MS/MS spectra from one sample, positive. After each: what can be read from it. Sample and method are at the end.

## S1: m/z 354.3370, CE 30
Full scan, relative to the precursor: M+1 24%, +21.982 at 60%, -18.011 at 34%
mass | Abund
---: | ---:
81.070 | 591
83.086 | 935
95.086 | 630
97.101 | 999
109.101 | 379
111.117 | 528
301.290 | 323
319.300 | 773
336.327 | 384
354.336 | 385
Composition C22H44NO2+; not identified further. Estimated probability 0.96. Elutes at 2.6 min.
Assigned peaks: m/z 81.070 C6H9+ | m/z 83.086 C6H11+ | m/z 95.086 C7H11+ | m/z 97.101 C7H13+ | m/z 109.101 C8H13+ | m/z 111.117 C8H15+ | m/z 301.290 C22H37+ loss of 2 H2O + NH3 | m/z 319.300 C22H39O+ loss of H2O + NH3 | m/z 336.327 C22H42NO+ loss of H2O | m/z 354.336 C22H44NO2+ precursor

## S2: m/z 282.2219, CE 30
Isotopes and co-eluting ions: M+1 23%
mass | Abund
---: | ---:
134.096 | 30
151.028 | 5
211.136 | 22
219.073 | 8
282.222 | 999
Composition C20H28N+; not identified further. Estimated probability 0.98. Elutes at 2.7 min.
Assigned peaks: m/z 134.096 C9H12N+ | m/z 211.136 C15H17N+• | m/z 282.222 C20H28N+ precursor

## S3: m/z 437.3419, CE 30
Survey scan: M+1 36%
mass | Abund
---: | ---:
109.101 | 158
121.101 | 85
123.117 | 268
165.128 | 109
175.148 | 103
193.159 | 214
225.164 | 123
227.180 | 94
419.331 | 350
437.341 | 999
Composition C30H45O2+; not identified further. Estimated probability 0.99. Elutes at 3.1 min.
Assigned peaks: m/z 109.101 C8H13+ | m/z 121.101 C9H13+ | m/z 123.117 C9H15+ | m/z 165.128 C11H17O+ | m/z 175.148 C13H19+ | m/z 193.159 C13H21O+ | m/z 225.164 C17H21+ | m/z 227.180 C17H23+ | m/z 419.331 C30H43O+ loss of H2O | m/z 437.341 C30H45O2+ precursor

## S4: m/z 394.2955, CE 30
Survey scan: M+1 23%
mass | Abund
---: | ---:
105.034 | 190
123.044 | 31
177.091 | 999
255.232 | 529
Composition C23H40NO4+; not identified further. Class: Benzene and substituted derivatives. Estimated probability 1.00. Elutes at 3.4 min.
Assigned peaks: m/z 105.034 C7H5O+ | m/z 177.091 C11H13O2+ | m/z 255.232 C16H31O2+

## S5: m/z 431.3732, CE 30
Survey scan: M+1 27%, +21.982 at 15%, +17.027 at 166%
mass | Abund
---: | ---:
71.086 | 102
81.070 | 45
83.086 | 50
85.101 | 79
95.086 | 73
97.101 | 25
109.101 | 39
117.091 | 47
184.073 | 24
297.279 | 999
C25H51O5+; most likely C25H50O5 as [M+H]+. No structure assigned. Class: Fatty Acyls. Estimated probability 0.99. Elutes at 3.6 min.
Possible structures for C25H50O5 [M+H]+ (probability): 14% CCCCCCCCCCCCCCCC(=O)OCC(C)OCC(C)OCC(C)O (in silico) | 8% CCCCCCCCCCCCCCCC(=O)OC(C)COC(C)COC(C)CO | 78% something else
Assigned peaks: m/z 71.086 C5H11+ | m/z 81.070 C6H9+ | m/z 83.086 C6H11+ | m/z 85.101 C6H13+ | m/z 95.086 C7H11+ | m/z 117.091 C6H13O2+ | m/z 297.279 C19H37O2+

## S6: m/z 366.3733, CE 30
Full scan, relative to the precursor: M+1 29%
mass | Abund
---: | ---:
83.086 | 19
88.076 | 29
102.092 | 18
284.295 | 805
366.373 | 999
C24H48NO+; most likely C24H47NO as [M+H]+. No structure assigned. Estimated probability 0.82. Elutes at 4.0 min.
Possible structures for C24H47NO [M+H]+ (probability): 46% N-cyclohexyloctadecanamide, CCCCCCCCCCCCCCCCCC(=O)NC1CCCCC1 | 54% something else
Assigned peaks: m/z 284.295 C18H38NO+ loss of C6H10 | m/z 366.373 C24H48NO+ precursor

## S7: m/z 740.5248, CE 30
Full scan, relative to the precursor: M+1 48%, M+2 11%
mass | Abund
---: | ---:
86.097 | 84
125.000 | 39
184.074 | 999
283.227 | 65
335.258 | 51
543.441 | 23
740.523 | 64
Composition C41H75NO8P+; not identified further. Class: Glycerophospholipids. Estimated probability 1.00. Elutes at 4.1 min.
Assigned peaks: m/z 86.097 C5H12N+ | m/z 184.074 C5H15NO4P+ | m/z 283.227 C17H31O3+ | m/z 335.258 C21H35O3+ | m/z 740.523 C41H75NO8P+ precursor

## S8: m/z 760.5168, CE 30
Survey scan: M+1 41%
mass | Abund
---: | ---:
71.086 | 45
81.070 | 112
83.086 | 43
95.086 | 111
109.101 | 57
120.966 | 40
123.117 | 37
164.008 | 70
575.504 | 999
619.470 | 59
Composition C40H75NO10P+; not identified further. Class: Glycerophospholipids. Estimated probability 1.00. Elutes at 4.4 min.
Assigned peaks: m/z 71.086 C5H11+ | m/z 81.070 C6H9+ | m/z 83.086 C6H11+ | m/z 95.086 C7H11+ | m/z 109.101 C8H13+ | m/z 575.504 C37H67O4+ | m/z 619.470 C34H68O7P+

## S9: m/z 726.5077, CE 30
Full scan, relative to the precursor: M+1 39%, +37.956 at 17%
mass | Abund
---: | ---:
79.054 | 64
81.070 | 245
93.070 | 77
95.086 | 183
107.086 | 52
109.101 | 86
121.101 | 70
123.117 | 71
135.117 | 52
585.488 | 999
[M+H]+ of PE 35:4, C40H72NO8P (rule-based lipid annotation). Elutes at 4.5 min.
Assigned peaks: m/z 79.054 C6H7+ | m/z 81.070 C6H9+ | m/z 93.070 C7H9+ | m/z 95.086 C7H11+ | m/z 107.086 C8H11+ | m/z 109.101 C8H13+ | m/z 121.101 C9H13+ | m/z 123.117 C9H15+ | m/z 135.117 C10H15+ | m/z 585.488 C38H65O4+

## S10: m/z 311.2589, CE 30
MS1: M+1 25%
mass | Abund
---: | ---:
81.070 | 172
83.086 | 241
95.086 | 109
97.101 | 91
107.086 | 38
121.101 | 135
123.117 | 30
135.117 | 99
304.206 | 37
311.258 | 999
Composition C19H35O3+; not identified further. Class: Glycerolipids. Estimated probability 1.00. Elutes at 4.6 min.
Assigned peaks: m/z 81.070 C6H9+ | m/z 83.086 C6H11+ | m/z 95.086 C7H11+ | m/z 97.101 C7H13+ | m/z 107.086 C8H11+ | m/z 121.101 C9H13+ | m/z 123.117 C9H15+ | m/z 135.117 C10H15+ | m/z 311.258 C19H35O3+ precursor

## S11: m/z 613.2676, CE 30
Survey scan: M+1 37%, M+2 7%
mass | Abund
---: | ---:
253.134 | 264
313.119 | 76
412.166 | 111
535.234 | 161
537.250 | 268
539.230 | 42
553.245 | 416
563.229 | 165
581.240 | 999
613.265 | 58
C34H37N4O7+; most likely C34H36N4O7 as [M+H]+. No structure assigned. Class: Tetrapyrroles and derivatives. Estimated probability 0.96. Elutes at 4.9 min.
Assigned peaks: m/z 253.134 C16H17N2O+ | m/z 313.119 C17H17N2O4+ | m/z 412.166 C25H22N3O3+ | m/z 535.234 C32H31N4O4+ loss of C2H6O3 | m/z 537.250 C32H33N4O4+ loss of C2H4O3 | m/z 539.230 C31H31N4O5+ loss of C3H6O2 | m/z 553.245 C32H33N4O5+ loss of C2H4O2 | m/z 563.229 C33H31N4O5+ loss of CH6O2 | m/z 581.240 C33H33N4O6+ loss of CH4O | m/z 613.265 C34H37N4O7+ precursor

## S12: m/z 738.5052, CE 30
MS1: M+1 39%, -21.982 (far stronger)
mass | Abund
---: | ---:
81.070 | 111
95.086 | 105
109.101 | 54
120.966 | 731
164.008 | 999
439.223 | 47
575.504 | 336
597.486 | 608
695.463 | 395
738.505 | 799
C39H74NNaO8P+; most likely C39H74NO8P as [M+Na]+. No structure assigned. Class: Glycerophospholipids. Estimated probability 0.90. Elutes at 5.1 min.
Assigned peaks: m/z 81.070 C6H9+ | m/z 95.086 C7H11+ | m/z 109.101 C8H13+ | m/z 164.008 C2H8NNaO4P+ | m/z 439.223 C21H37NaO6P+ | m/z 575.504 C37H67O4+ | m/z 597.486 C37H66NaO4+ | m/z 695.463 C37H69NaO8P+ loss of C2H5N | m/z 738.505 C39H74NNaO8P+ precursor

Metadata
Sample origin: Arabidopsis thaliana
Instrument: Thermo Q Exactive HF hybrid Orbitrap
Sample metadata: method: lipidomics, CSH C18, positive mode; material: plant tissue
Dataset: Arabidopsis Nit1 knockout metabolomics
Accession: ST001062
